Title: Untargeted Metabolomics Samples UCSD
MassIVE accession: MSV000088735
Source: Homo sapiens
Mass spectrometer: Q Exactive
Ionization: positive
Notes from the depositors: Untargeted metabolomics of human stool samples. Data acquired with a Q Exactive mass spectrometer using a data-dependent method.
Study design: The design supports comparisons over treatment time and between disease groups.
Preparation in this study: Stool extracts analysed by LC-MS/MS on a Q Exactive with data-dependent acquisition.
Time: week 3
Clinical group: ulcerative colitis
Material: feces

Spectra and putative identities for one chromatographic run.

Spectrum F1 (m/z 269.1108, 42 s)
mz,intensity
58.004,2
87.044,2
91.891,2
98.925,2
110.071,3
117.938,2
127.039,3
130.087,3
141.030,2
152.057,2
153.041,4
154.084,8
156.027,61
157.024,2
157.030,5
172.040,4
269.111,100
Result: C10H18N2NaO5+; most likely C10H18N2O5 as [M+Na]+. No structure assigned.
Assigned peaks: 269.111: precursor | 157.024: C5H5N2O4+ (loss of C5H13NaO) | 156.027: C4H7NNaO4+ (loss of C6H11NO) | 154.084: C6H13NNaO2+ (loss of C4H5NO3) | 130.087: C6H12NO2+ (loss of C4H6NNaO3) | 127.039: C6H7O3+ (loss of C4H11N2NaO2)
Structure candidates for C10H18N2O5 [M+Na]+, most likely first: aspartylleucine, CC(C)CC(NC(=O)C(N)CC(=O)O)C(=O)O (0.07) | Ile-Asp, CCC(C)C(N)C(=O)NC(CC(=O)O)C(=O)O (0.03) | none of these (0.90)

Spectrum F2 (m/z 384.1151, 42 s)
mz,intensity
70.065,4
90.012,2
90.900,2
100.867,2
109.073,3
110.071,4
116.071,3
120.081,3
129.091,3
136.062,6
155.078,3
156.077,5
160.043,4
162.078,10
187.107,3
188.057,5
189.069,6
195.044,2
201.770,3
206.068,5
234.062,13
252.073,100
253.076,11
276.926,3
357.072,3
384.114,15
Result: Formula C14H17N5O8, ion [M+H]+. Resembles S-N6-succinyladenosine (O=C(O)CC(Nc1ncnc2c1ncn2C1OC(CO)C(O)C1O)C(=O)O) but not peak for peak; possibly an isomer. (Purine nucleosides).
Assigned peaks: 384.114: precursor | 252.073: C9H10N5O4+ (loss of C5H8O4) | 234.062: C9H8N5O3+ (loss of C5H10O5) | 206.068: C8H8N5O2+ (loss of C6H10O6) | 188.057: C8H6N5O+ (loss of C6H12O7) | 162.078: C7H8N5+ | 136.062: C5H6N5+

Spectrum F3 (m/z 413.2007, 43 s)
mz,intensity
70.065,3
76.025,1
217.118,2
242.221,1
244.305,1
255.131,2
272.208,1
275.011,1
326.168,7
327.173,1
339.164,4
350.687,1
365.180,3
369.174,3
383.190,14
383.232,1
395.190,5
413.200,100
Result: C16H30N4NaO7+; most likely C16H30N4O7 as [M+Na]+. No structure assigned.
Assigned peaks: 413.200: precursor | 395.190: C16H28N4NaO6+ (loss of H2O) | 383.190: C15H28N4NaO6+ (loss of CH2O) | 369.174: C14H26N4NaO6+ (loss of C2H4O) | 365.180: C15H26N4NaO5+ (loss of CH4O2) | 339.164: C13H24N4NaO5+ (loss of C3H6O2) | 326.168: C13H25N3NaO5+ (loss of C3H5NO2) | 255.131: C10H20N2NaO4+ (loss of C6H10N2O3) | 217.118: C9H17N2O4+ (loss of C7H13N2NaO3) | 70.065: C4H8N+

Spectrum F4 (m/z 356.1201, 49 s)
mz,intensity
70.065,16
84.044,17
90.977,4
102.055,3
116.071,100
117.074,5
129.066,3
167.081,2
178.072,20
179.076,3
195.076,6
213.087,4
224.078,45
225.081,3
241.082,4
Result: C13H18N5O7+; most likely C13H17N5O7 as [M+H]+. No structure assigned.
Assigned peaks: 241.082: C10H13N2O5+ (loss of C3H5N3O2) | 224.078: C8H10N5O3+ (loss of C5H8O4) | 213.087: C9H13N2O4+ (loss of C4H5N3O3) | 195.076: C9H11N2O3+ (loss of C4H7N3O4) | 178.072: C7H8N5O+ (loss of C6H10O6) | 116.071: C5H10NO2+ | 84.044: C4H6NO+ | 70.065: C4H8N+
Structure candidates for C13H17N5O7 [M+H]+, most likely first: CC(Nc1nc(O)c2ncn(C3OC(CO)C(O)C3O)c2n1)C(=O)O (0.24) | none of these (0.76)

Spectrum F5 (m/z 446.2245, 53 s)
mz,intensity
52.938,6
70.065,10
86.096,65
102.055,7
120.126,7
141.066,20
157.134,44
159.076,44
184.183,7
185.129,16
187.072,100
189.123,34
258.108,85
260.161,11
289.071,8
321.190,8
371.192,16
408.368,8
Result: C18H32N5O8+; most likely C18H31N5O8 as [M+H]+. No structure assigned.
Assigned peaks: 371.192: C16H27N4O6+ (loss of C2H5NO2) | 260.161: C11H22N3O4+ (loss of C7H10N2O4) | 258.108: C10H16N3O5+ (loss of C8H16N2O3) | 189.123: C8H17N2O3+ | 187.072: C7H11N2O4+ | 185.129: C9H17N2O2+ | 159.076: C6H11N2O3+ | 157.134: C8H17N2O+ | 141.066: C6H9N2O2+ | 102.055: C4H8NO2+ | 86.096: C5H12N+ | 70.065: C4H8N+

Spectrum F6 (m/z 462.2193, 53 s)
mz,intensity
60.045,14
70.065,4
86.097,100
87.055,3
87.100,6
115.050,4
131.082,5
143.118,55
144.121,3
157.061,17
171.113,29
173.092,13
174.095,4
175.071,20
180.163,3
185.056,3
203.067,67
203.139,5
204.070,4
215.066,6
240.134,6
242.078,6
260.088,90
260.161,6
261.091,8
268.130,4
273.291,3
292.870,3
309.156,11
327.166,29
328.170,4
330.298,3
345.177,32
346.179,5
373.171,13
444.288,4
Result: C18H32N5O9+; most likely C18H31N5O9 as [M+H]+. No structure assigned. Likely class: Polypeptides.
Assigned peaks: 373.171: C15H25N4O7+ (loss of C3H7NO2) | 345.177: C14H25N4O6+ (loss of C4H7NO3) | 327.166: C14H23N4O5+ (loss of C4H9NO4) | 309.156: C14H21N4O4+ (loss of C4H11NO5) | 260.161: C11H22N3O4+ | 260.088: C9H14N3O6+ | 242.078: C9H12N3O5+ | 240.134: C11H18N3O3+ | 215.066: C8H11N2O5+ | 203.139: C9H19N2O3+ | 203.067: C7H11N2O5+ | 175.071: C6H11N2O4+ | 173.092: C7H13N2O3+ | 171.113: C8H15N2O2+ | 157.061: C6H9N2O3+ | 143.118: C7H15N2O+ | 131.082: C5H11N2O2+ | 86.097: C5H12N+ | 60.045: C2H6NO+

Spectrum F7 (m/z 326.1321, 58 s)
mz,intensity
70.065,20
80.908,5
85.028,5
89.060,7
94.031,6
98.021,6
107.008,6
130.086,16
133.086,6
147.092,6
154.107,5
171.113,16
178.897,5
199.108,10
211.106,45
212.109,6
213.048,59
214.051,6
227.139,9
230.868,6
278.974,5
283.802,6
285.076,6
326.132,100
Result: C12H21N3NaO6+; most likely C12H21N3O6 as [M+Na]+. No structure assigned. Another ion of the same compound would help confirm this.
Assigned peaks: 326.132: precursor | 227.139: C11H19N2O3+ (loss of CH2NNaO3) | 213.048: C6H10N2NaO5+ (loss of C6H11NO) | 211.106: C8H16N2NaO3+ (loss of C4H5NO3) | 199.108: C9H15N2O3+ (loss of C3H6NNaO3) | 171.113: C8H15N2O2+ (loss of C4H6NNaO4) | 147.092: C9H11N2+ (loss of C3H10NNaO6) | 133.086: C6H13O3+ (loss of C6H8N3NaO3) | 130.086: C6H12NO2+ (loss of C6H9N2NaO4) | 98.021: C2H5NNaO2+ | 89.060: C4H9O2+ | 85.028: C4H5O2+ | 70.065: C4H8N+

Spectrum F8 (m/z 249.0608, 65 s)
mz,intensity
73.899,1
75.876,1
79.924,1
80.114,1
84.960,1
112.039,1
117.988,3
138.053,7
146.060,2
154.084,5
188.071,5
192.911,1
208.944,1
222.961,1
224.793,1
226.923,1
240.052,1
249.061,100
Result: Not annotated.

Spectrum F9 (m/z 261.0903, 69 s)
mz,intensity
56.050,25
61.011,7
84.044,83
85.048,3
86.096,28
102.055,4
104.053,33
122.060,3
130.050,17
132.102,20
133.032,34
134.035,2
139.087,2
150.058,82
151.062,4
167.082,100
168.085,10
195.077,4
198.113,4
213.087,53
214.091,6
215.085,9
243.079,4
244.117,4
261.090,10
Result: [M+H]+ of PyroGlu-Met (C10H16N2O4S); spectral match. CSCCC(NC(=O)C1CCC(=O)N1)C(=O)O. Class: Organic acids and derivatives > Carboxylic acids and derivatives.
Assigned peaks: 261.090: precursor | 243.079: C10H15N2O3S+ (loss of H2O) | 215.085: C9H15N2O2S+ (loss of CH2O2) | 213.087: C9H13N2O4+ (loss of CH4S) | 198.113: C10H16NO3+ (loss of HNOS) | 195.077: C9H11N2O3+ (loss of CH6OS) | 167.082: C8H11N2O2+ (loss of C2H6O2S) | 150.058: C5H12NO2S+ (piece *NC(CCSC)C(=O)O) | 139.087: C7H11N2O+ (loss of C3H6O3S) | 133.032: C5H9O2S+ (piece *C(CCSC)C(=O)O) | 132.102: C6H14NO2+ (loss of C4H3NO2S) | 130.050: C5H8NO3+ (loss of C5H9NOS) | 122.060: C7H8NO+ (loss of C3H9NO3S) | 104.053: C4H10NS+ (loss of C6H7NO4) | 102.055: C4H8NO2+ (loss of C6H9NO2S) | 86.096: C5H12N+ (loss of C5H5NO4S) | 84.044: C4H6NO+ (piece *C1CCC(=O)N1)

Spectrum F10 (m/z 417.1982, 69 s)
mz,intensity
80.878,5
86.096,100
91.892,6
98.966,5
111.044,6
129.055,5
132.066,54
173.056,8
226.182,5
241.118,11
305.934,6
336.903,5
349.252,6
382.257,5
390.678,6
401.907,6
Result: C17H29N4O8+; most likely C17H28N4O8 as [M+H]+. No structure assigned. Likely class: Carboxylic acids and derivatives.
Assigned peaks: 241.118: C11H17N2O4+ (loss of C6H12N2O4) | 173.056: C6H9N2O4+ | 132.066: C5H10NO3+ | 129.055: C6H9O3+ | 111.044: C6H7O2+ | 86.096: C5H12N+
Structure candidates for C17H28N4O8 [M+H]+, most likely first: CCC(C)C(NC(=O)C(CC(=O)O)NC(=O)CN)C(=O)N1CC(O)CC1C(=O)O (in silico) (0.15) | CC(C)CC(NC(=O)C(CC(=O)O)NC(=O)CN)C(=O)N1CC(O)CC1C(=O)O (in silico) (0.04) | none of these (0.81)

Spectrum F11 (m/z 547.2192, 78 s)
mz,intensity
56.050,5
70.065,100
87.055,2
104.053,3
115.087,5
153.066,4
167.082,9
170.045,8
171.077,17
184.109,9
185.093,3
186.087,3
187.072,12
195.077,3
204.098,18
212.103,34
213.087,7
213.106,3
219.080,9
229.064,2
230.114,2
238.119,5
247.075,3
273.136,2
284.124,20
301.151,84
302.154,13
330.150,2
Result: C21H35N6O9S+; most likely C21H34N6O9S as [M+H]+. No structure assigned. Likely class: Polypeptides.
Assigned peaks: 301.151: C12H21N4O5+ | 284.124: C12H18N3O5+ | 238.119: C11H16N3O3+ | 213.087: C9H13N2O4+ | 212.103: C9H14N3O3+ | 204.098: C7H14N3O4+ | 187.072: C7H11N2O4+ | 184.109: C8H14N3O2+ | 171.077: C7H11N2O3+ | 170.045: C7H8NO4+ | 167.082: C8H11N2O2+ | 153.066: C7H9N2O2+ | 115.087: C5H11N2O+ | 70.065: C4H8N+ | 56.050: C3H6N+
Structure candidates for C21H34N6O9S [M+H]+, most likely first: CSCCC(NC(=O)C(N)CC(=O)O)C(=O)N1CCCC1C(=O)NC(CC(N)=O)C(=O)NC(C)C(=O)O (in silico) (0.14) | CSCCC(N)C(=O)NC(CC(=O)O)C(=O)N1CCCC1C(=O)NC(CC(N)=O)C(=O)NC(C)C(=O)O (in silico) (0.03) | none of these (0.83)

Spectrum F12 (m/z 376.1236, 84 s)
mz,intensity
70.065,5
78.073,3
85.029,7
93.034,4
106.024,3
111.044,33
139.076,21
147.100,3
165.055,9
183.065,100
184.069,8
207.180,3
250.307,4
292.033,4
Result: C15H22NO10+; most likely C15H18O10 as [M+NH4]+. No structure assigned.
Assigned peaks: 183.065: C9H11O4+ (loss of C6H11NO6) | 165.055: C9H9O3+ | 139.076: C8H11O2+ | 111.044: C6H7O2+ | 85.029: C4H5O2+

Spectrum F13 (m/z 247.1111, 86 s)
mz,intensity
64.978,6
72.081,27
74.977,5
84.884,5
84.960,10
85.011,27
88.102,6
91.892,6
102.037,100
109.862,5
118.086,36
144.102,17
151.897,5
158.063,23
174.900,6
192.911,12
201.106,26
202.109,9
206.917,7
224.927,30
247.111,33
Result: C10H19N2O3S+; most likely C10H18N2O3S as [M+H]+. No structure assigned. Likely class: Carboxylic acids and derivatives.
Assigned peaks: 247.111: precursor | 201.106: C9H17N2OS+ (loss of CH2O2) | 158.063: C7H12NOS+ (loss of C3H7NO2) | 144.102: C7H14NO2+ (loss of C3H5NOS) | 118.086: C5H12NO2+ (loss of C5H7NOS) | 102.037: C4H8NS+ (loss of C6H11NO3) | 85.011: C4H5S+ (loss of C6H14N2O3) | 72.081: C4H10N+ (loss of C6H9NO3S)
Structure candidates for C10H18N2O3S [M+H]+, most likely first: CC1NC(C(=O)NC(C(=O)O)C(C)C)CS1 (in silico) (0.04) | C=CSCC(N)C(=O)NC(C(=O)O)C(C)C (in silico) (0.04) | CC(C)C(NC(=O)C1CC(S)CN1)C(=O)O (0.03) | none of these (0.89)

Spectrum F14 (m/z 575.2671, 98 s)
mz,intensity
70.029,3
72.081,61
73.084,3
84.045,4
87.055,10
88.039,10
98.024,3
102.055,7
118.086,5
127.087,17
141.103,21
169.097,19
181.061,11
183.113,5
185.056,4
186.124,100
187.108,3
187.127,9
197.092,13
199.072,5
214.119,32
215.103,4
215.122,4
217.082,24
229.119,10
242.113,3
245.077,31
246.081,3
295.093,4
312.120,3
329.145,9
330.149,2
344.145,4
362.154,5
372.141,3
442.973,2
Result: C23H39N6O11+; most likely C23H38N6O11 as [M+H]+. No structure assigned. Likely class: Polypeptides.
Assigned peaks: 344.145: C14H22N3O7+ | 245.077: C9H13N2O6+ | 229.119: C10H17N2O4+ | 217.082: C8H13N2O5+ | 214.119: C9H16N3O3+ | 199.072: C8H11N2O4+ | 197.092: C9H13N2O3+ | 186.124: C8H16N3O2+ | 183.113: C9H15N2O2+ | 181.061: C8H9N2O3+ | 169.097: C8H13N2O2+ | 141.103: C7H13N2O+ | 127.087: C6H11N2O+ | 118.086: C5H12NO2+ | 102.055: C4H8NO2+ | 88.039: C3H6NO2+ | 87.055: C3H7N2O+ | 72.081: C4H10N+
Structure candidates for C23H38N6O11 [M+H]+, most likely first: CC(C)C(NC(=O)C(CCC(=O)O)NC(=O)C(CC(=O)O)NC(=O)C(NC(=O)C(N)CC(N)=O)C(C)C)C(=O)O (in silico) (0.21) | none of these (0.79)

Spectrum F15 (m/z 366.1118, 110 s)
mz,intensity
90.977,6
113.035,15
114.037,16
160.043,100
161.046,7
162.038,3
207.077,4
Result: C16H20N3O5S+; most likely C16H19N3O5S as [M+H]+. No structure assigned. Likely class: Peptidomimetics.
Assigned peaks: 160.043: C6H10NO2S+ | 114.037: C5H8NS+ | 113.035: C4H5N2O2+
Structure candidates for C16H19N3O5S [M+H]+, most likely first: amoxicillin diketopiperazine, CC1(C)SC(C2NC(=O)C(c3ccc(O)cc3)NC2=O)NC1C(=O)O (0.18) | none of these (0.82)

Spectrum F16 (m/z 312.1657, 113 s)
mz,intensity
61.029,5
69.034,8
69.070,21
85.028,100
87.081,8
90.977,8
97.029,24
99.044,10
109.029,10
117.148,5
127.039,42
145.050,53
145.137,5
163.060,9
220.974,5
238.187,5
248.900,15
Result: C12H26NO8+; most likely C12H22O8 as [M+NH4]+. No structure assigned.
Assigned peaks: 163.060: C6H11O5+ (loss of C6H15NO3) | 145.050: C6H9O4+ (loss of C6H17NO4) | 127.039: C6H7O3+ (loss of C6H19NO5) | 109.029: C6H5O2+ | 99.044: C5H7O2+ | 97.029: C5H5O2+ | 87.081: C5H11O+ | 85.028: C4H5O2+ | 69.070: C5H9+ | 69.034: C4H5O+ | 61.029: C2H5O2+

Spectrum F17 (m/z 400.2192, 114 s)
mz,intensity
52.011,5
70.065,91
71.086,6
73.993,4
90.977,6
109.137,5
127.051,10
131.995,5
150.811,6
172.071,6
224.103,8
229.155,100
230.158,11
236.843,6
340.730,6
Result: C17H30N5O6+; most likely C17H29N5O6 as [M+H]+. No structure assigned.
Assigned peaks: 229.155: C11H21N2O3+ (loss of C6H9N3O3) | 224.103: C10H14N3O3+ (loss of C7H16N2O3) | 172.071: C6H10N3O3+ | 127.051: C5H7N2O2+ | 71.086: C5H11+ | 70.065: C4H8N+

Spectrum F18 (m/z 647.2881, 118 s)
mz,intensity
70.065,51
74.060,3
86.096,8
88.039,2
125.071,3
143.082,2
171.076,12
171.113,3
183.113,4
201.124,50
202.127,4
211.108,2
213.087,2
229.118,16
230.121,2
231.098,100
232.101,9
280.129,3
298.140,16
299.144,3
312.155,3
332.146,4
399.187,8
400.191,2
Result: C26H43N6O13+; most likely C26H42N6O13 as [M+H]+. No structure assigned. Likely class: Polypeptides.
Assigned peaks: 332.146: C13H22N3O7+ | 298.140: C13H20N3O5+ | 231.098: C9H15N2O5+ | 229.118: C10H17N2O4+ | 201.124: C9H17N2O3+ | 171.076: C7H11N2O3+ | 86.096: C5H12N+ | 70.065: C4H8N+
Structure candidates for C26H42N6O13 [M+H]+, most likely first: CC(C)CC(NC(=O)C(N)CC(=O)O)C(=O)NC(CO)C(=O)NC(C(=O)N1CCCC1C(=O)NC(CC(=O)O)C(=O)O)C(C)O (in silico) (0.12) | none of these (0.88)
